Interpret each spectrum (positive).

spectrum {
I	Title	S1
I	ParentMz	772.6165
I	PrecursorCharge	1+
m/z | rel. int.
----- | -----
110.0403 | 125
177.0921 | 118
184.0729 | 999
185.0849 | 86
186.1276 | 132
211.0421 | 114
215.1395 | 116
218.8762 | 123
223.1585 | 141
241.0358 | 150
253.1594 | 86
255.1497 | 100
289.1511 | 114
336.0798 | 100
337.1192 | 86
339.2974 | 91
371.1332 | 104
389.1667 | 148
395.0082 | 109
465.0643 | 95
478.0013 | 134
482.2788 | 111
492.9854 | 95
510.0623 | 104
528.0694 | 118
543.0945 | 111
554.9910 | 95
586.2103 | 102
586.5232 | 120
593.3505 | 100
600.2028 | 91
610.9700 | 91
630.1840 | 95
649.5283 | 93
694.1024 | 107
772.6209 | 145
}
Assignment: [M+H]+ of PC O-36:2, C44H86NO7P (rule-based lipid annotation). tR 87 s.
Peak formulas, by exact mass: 177.0921 C11H13O2+; 186.1276 C13H16N+; 253.1594 C18H21O+; 772.6209 C44H87NO7P+ precursor

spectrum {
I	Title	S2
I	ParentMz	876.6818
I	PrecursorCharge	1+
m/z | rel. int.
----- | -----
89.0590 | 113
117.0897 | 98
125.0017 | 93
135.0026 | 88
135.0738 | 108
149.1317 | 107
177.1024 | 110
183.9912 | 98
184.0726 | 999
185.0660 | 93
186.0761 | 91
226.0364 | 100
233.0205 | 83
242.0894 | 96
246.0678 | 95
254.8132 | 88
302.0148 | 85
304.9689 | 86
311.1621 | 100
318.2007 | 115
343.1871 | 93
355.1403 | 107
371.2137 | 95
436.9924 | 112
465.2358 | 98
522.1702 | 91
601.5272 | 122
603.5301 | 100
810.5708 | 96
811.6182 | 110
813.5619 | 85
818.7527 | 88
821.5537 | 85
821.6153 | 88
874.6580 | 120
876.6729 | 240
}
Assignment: ether phosphatidylcholine; PC O-44:6; C52H94NO7P; [M+H]+. Sum composition; the individual chains are not resolved. tR 114 s.
Peak formulas, by exact mass: 149.1317 C11H17+; 233.0205 C8H10O6P+; 343.1871 C14H32O7P+; 811.6182 C50H86NO5P+•

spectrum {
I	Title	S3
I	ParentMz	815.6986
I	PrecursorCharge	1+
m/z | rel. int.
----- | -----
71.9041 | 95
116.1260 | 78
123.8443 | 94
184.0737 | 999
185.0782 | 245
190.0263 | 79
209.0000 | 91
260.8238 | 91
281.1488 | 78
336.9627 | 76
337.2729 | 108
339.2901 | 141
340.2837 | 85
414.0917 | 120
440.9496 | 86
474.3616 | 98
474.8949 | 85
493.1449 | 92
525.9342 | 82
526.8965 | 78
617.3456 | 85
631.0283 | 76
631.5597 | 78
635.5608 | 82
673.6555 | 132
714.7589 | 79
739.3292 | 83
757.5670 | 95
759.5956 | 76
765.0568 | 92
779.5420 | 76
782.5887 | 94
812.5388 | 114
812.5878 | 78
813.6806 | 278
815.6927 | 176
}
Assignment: [M+H]+ of SM 42:1;O2, C47H95N2O6P (rule-based lipid annotation). tR 117 s.
Peak formulas, by exact mass: 190.0263 C6H9NO4P+; 337.2729 C21H37O3+; 340.2837 C20H38NO3+; 815.6927 C47H96N2O6P+ precursor

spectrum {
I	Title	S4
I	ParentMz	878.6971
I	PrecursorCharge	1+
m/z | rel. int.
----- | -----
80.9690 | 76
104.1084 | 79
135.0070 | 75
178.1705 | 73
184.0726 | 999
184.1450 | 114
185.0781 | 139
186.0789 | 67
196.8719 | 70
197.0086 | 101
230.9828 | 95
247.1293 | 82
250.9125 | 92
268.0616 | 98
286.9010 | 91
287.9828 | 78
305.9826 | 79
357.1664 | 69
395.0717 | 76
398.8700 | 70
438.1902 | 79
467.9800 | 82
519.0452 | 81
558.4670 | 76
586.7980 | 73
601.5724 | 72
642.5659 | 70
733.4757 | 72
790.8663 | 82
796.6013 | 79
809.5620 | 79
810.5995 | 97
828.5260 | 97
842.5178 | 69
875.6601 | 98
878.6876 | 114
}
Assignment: Lipid: PC O-44:5 (C52H96NO7P, [M+H]+). tR 130 s.
Peak formulas, by exact mass: 558.4670 C32H65NO4P+

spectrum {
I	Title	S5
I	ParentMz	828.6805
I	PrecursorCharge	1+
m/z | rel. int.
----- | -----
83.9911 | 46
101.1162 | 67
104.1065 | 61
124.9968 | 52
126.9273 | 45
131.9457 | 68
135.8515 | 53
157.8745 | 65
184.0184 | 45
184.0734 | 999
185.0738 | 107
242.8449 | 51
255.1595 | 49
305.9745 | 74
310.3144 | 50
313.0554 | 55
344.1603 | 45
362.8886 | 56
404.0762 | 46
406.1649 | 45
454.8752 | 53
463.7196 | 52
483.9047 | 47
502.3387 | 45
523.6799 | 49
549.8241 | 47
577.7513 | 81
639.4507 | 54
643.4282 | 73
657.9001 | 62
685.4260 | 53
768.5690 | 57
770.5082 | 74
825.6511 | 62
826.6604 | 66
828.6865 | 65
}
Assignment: Level 3: PC O-40:2 | C48H94NO7P | [M+H]+. Sum composition; the individual chains are not resolved. tR 144 s.
Peak formulas, by exact mass: 104.1065 C5H14NO+; 255.1595 C14H23O4+; 344.1603 C16H27NO5P+; 828.6865 C48H95NO7P+ precursor

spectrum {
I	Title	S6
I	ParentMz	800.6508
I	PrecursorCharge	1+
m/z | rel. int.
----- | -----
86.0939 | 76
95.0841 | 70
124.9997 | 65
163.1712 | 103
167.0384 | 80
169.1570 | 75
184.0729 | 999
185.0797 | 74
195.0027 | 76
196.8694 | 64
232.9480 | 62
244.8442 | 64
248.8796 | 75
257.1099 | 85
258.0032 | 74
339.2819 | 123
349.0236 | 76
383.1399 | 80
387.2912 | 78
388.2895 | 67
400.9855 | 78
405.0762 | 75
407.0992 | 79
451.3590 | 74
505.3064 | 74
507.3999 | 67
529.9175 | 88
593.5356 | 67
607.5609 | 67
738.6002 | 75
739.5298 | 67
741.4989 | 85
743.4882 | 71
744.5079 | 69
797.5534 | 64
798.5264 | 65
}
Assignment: [M+H]+ of PC O-38:2, C46H90NO7P (rule-based lipid annotation). Sum composition; the individual chains are not resolved. tR 153 s.
Peak formulas, by exact mass: 124.9997 C2H6O4P+; 387.2912 C25H39O3+

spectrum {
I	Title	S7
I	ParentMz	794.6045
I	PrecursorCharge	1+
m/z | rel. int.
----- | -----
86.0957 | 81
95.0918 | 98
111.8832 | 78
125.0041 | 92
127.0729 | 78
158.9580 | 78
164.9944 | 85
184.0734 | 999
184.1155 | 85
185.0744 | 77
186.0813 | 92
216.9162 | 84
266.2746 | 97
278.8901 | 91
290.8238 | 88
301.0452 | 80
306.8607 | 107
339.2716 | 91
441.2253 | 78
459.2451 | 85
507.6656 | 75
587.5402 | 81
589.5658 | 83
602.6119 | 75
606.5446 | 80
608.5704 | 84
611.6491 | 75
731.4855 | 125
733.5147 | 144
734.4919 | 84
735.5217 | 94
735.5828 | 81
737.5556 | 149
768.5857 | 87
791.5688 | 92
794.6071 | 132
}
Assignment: ether phosphatidylcholine; PC O-38:5; C46H84NO7P; [M+H]+. Only the total of carbons and double bonds is known. tR 168 s.
Peak formulas, by exact mass: 86.0957 C5H12N+; 164.9944 C4H6O5P+; 301.0452 C12H14O7P+; 587.5402 C39H71O3+; 589.5658 C36H78O3P+; 606.5446 C38H72NO4+; 611.6491 C44H83+; 768.5857 C44H83NO7P+ (loss of C2H2); 794.6071 C46H85NO7P+ precursor

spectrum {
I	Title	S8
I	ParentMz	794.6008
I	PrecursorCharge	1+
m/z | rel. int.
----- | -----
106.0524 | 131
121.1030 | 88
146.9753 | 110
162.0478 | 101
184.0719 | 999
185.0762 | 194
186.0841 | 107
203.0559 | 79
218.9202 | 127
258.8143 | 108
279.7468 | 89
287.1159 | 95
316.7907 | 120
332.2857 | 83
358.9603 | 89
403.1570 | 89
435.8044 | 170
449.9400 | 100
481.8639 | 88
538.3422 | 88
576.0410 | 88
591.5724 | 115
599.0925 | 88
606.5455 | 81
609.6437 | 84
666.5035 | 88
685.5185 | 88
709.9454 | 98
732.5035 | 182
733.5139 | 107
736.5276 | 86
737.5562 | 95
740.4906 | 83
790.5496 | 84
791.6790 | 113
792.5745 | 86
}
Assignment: ether phosphatidylcholine; PC O-38:5; C46H84NO7P; [M+H]+. Only the total of carbons and double bonds is known. tR 171 s.
Peak formulas, by exact mass: 591.5724 C39H75O3+; 606.5455 C38H72NO4+; 685.5185 C39H74O7P+; 736.5276 C42H75NO7P+ (loss of C4H10)

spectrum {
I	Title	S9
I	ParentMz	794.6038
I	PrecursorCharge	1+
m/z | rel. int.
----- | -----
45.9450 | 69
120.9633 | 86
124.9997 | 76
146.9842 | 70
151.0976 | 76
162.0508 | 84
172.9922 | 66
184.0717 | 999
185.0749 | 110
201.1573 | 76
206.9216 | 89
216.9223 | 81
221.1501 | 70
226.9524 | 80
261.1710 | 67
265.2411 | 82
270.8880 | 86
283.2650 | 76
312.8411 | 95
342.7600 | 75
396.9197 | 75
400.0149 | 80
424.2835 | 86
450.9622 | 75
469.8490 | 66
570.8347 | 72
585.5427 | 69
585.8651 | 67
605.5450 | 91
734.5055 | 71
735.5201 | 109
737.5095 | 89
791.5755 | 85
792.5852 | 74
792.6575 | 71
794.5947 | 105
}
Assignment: Composition C46H85NO7P+; not identified further. Estimated probability 0.92. tR 172 s.
Peak formulas, by exact mass: 124.9997 C2H6O4P+; 146.9842 C4H4O4P+; 151.0976 C6H15O4+; 283.2650 C18H35O2+

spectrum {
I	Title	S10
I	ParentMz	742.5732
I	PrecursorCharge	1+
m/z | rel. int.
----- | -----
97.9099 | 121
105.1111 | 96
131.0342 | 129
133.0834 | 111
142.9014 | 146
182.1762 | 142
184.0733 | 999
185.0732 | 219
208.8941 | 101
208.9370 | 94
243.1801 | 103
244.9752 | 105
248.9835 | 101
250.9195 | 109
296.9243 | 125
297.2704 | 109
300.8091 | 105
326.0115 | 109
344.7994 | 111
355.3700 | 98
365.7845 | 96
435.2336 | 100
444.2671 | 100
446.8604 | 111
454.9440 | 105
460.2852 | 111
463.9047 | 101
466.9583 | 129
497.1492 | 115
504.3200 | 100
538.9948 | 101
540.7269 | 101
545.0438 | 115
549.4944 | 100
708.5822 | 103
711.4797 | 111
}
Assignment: Level 3: PC O-34:3 | C42H80NO7P | [M+H]+. tR 181 s.
Peak formulas, by exact mass: 131.0342 C5H7O4+; 460.2852 C23H43NO6P+

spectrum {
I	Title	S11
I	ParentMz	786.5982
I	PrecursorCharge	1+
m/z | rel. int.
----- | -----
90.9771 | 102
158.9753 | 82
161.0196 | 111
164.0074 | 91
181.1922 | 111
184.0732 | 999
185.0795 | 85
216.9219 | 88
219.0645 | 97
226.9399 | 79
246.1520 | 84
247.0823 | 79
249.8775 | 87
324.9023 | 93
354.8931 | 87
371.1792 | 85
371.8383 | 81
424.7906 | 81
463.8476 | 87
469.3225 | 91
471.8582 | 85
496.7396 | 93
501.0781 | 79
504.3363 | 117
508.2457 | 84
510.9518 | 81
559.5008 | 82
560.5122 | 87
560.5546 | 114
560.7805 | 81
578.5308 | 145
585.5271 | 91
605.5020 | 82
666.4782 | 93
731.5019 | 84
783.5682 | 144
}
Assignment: Level 3: PC 36:2 | C44H84NO8P | [M+H]+. tR 212 s.
Peak formulas, by exact mass: 219.0645 C12H11O4+; 578.5308 C33H73NO4P+

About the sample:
Instrument: maXis
Study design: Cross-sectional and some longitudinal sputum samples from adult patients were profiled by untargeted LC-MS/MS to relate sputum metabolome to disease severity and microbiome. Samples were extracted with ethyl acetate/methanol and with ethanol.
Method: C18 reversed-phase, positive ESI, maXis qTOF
Run type: blank
Title: Cross Sectional CF Sputum Samples
Accession: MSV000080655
